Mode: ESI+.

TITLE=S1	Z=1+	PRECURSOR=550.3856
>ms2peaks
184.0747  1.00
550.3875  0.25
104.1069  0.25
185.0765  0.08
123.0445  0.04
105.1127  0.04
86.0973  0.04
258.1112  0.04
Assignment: LPC 20:1, C28H56NO7P, [M+H]+; lysophosphatidylcholine by its class-specific fragments. Retention time: 441 s.

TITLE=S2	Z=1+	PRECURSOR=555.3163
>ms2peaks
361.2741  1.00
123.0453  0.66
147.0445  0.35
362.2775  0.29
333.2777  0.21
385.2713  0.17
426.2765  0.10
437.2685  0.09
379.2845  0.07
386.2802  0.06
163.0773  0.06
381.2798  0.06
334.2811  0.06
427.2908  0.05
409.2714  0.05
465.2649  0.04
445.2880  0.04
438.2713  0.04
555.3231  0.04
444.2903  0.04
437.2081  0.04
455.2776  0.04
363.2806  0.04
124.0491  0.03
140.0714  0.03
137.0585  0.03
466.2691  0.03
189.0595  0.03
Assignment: Peaks explained: 361.2741 C23H37O3+, 147.0445 C9H7O2+, 123.0453 C7H7O2+. Likely formula C29H46O10 ([M+H]+, ion C29H47O10+). Retention time: 368 s.

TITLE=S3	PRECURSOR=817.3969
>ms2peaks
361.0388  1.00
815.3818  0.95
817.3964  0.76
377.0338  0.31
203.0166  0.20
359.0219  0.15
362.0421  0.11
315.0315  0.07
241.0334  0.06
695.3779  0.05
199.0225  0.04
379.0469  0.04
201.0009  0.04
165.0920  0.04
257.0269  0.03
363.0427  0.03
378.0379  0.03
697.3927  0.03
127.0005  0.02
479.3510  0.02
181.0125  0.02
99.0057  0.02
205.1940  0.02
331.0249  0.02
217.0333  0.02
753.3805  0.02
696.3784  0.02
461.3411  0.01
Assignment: Not annotated. Retention time: 358 s.

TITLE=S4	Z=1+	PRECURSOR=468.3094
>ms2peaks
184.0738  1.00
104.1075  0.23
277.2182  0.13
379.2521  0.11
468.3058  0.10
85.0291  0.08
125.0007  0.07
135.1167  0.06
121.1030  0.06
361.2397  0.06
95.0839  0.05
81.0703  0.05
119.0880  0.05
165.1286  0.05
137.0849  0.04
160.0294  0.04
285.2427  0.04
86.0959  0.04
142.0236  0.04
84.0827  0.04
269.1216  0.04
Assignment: LPC 14:0, C22H46NO7P, [M+H]+; lysophosphatidylcholine by its class-specific fragments. Retention time: 355 s.

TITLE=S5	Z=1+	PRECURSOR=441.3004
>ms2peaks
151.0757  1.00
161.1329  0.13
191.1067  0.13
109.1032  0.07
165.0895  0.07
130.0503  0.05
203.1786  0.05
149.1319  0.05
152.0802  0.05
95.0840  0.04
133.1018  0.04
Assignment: Main product ions: 191.1067 C12H15O2+, 161.1329 C12H17+, 151.0757 C9H11O2+, 133.1018 C10H13+. Composition C28H41O4+; not identified further. Retention time: 385 s.
Ranked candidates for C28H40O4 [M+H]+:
- 13'-carboxy-gamma-tocotrienol, CC(=CCCC(C)=CCCC1(C)CCc2cc(O)c(C)c(C)c2O1)CCC=C(C)C(=O)O, p=0.10
- COc1cc(C)c(O)c(CC=C(C)CC2=C(CC(C)(C)O)C(=O)C3(C)CCCC3(C)C2)c1, p=0.04
- not listed, p=0.86

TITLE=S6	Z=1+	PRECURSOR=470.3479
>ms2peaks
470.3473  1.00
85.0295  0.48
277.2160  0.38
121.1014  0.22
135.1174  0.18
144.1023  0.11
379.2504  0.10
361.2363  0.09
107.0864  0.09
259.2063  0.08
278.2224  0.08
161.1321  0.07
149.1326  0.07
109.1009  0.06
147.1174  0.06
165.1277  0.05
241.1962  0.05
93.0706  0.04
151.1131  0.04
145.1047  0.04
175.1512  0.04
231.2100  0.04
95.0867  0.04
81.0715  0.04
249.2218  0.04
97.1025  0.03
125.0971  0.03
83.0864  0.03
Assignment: Main product ions: 121.1014 C9H13+, 85.0295 C4H5O2+. Lipid: CAR 19:2;O2 (C26H47NO6, [M+H]+). Retention time: 357 s.

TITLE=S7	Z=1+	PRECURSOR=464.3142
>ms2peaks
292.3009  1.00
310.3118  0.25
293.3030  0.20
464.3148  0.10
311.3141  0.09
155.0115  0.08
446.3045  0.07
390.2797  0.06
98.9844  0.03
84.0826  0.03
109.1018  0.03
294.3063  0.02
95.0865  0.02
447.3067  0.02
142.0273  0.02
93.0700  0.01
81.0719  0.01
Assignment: Lipid LPE O-18:2 (C23H46NO6P, [M+H]+), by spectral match. The chain is known only by its carbons and double bonds. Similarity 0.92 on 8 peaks. Retention time: 404 s.

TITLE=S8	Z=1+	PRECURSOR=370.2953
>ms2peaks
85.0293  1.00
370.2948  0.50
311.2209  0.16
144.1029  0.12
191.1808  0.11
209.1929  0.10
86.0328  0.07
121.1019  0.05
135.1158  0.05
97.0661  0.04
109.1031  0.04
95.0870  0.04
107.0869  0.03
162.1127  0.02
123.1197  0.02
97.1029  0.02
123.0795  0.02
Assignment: Fragments are those of a acylcarnitine. Mass fits CAR 14:1, C21H39NO4, as [M+H]+. Double-bond position and branching are not determined. Retention time: 346 s.

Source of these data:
Sample origin: Mus musculus
MS platform: maXis
Study design: Fecal metabolomics of mice in a study of how CRTAM modulation affects the balance between gut microbiota and the mucosal immune system, at baseline and during enteric Salmonella infection. Fecal samples were collected from individual mice at several days around infection, alongside extraction blanks.
Run details: method: C18 reverse phase, positive ESI, Bruker maXis Impact; health: healthy; treatment: Salmonella infection; extract: 50% methanol; material: feces; time: day 0; sex: male
Study: SEED - Mouse Fecal Samples
Repository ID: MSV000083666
